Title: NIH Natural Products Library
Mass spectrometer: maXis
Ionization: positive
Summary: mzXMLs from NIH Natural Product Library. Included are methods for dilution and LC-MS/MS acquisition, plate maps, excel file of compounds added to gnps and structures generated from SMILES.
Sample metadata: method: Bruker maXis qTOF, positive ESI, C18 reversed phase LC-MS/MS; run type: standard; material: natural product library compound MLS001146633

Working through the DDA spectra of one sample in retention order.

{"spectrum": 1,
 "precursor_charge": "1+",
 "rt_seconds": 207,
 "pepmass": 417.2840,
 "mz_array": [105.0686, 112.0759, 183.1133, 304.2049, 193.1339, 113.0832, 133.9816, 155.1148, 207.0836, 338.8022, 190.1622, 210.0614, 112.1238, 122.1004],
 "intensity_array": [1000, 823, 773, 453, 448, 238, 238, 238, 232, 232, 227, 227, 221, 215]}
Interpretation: [M+H]+ of C23H36N4O3; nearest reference Cc1ccc(CNC(=O)C(C)NC(=O)C2CCN(C(=O)C(N)CC(C)C)CC2)cc1, or a close isomer. Compound class: Carboxylic acids and derivatives.
Assigned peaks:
- 105.0686: C8H9+
- 112.0759: C6H10NO+
- 113.0832: C4H9N4+
- 183.1133: C9H15N2O2+
- 193.1339: C11H17N2O+

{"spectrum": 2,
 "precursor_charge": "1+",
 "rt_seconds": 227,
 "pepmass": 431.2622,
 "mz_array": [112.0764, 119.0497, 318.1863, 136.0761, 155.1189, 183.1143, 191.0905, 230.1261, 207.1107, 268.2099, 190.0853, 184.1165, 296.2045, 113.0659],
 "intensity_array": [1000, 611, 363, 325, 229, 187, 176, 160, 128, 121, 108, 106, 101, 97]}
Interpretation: C23H35N4O4+ fits the precursor and fragments; [M+H]+ of C23H34N4O4. Structure not assigned.
Assigned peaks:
- 112.0764: C6H10NO+
- 119.0497: C8H7O+
- 136.0761: C8H10NO+
- 155.1189: C8H15N2O+
- 183.1143: C9H15N2O2+
- 207.1107: C6H15N4O4+
- 268.2099: C19H26N+
- 296.2045: C20H26NO+
- 318.1863: C22H24NO+

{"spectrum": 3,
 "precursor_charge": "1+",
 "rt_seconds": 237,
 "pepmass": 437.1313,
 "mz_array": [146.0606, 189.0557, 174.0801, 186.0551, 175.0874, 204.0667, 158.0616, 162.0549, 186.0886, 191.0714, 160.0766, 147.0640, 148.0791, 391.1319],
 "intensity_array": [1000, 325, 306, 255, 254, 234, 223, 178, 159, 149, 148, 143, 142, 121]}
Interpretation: C23H20N2O7, [M+H]+: CC(Oc1ccc2ccc(=O)oc2c1)C(=O)NC(Cc1c[nH]c2ccc(O)cc12)C(=O)O or an isomer (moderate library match). Belongs to Carboxylic acids and derivatives.
Assigned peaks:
- 146.0606: C9H8NO+
- 158.0616: C10H8NO+
- 160.0766: C10H10NO+
- 162.0549: C9H8NO2+
- 175.0874: C10H11N2O+
- 186.0551: C11H8NO2+
- 189.0557: C11H9O3+
- 191.0714: C11H11O3+
- 204.0667: C11H10NO3+
- 391.1319: C22H19N2O5+ (loss of CH2O2)

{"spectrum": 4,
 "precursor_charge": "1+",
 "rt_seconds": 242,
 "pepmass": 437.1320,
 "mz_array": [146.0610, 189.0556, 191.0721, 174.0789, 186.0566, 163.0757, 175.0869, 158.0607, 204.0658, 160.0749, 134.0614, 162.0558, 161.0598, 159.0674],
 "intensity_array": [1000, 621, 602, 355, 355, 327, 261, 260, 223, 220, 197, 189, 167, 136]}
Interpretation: [M+H]+ of C23H20N2O7; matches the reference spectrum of CC(Oc1ccc2ccc(=O)oc2c1)C(=O)NC(Cc1c[nH]c2ccc(O)cc12)C(=O)O. (Organic acids and derivatives / Carboxylic acids and derivatives).
Assigned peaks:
- 134.0614: C8H8NO+
- 146.0610: C9H8NO+
- 158.0607: C10H8NO+
- 159.0674: C7H11O4+
- 160.0749: C10H10NO+
- 161.0598: C10H9O2+
- 162.0558: C9H8NO2+
- 163.0757: C10H11O2+
- 175.0869: C10H11N2O+
- 186.0566: C11H8NO2+
- 189.0556: C11H9O3+
- 191.0721: C11H11O3+
- 204.0658: C11H10NO3+
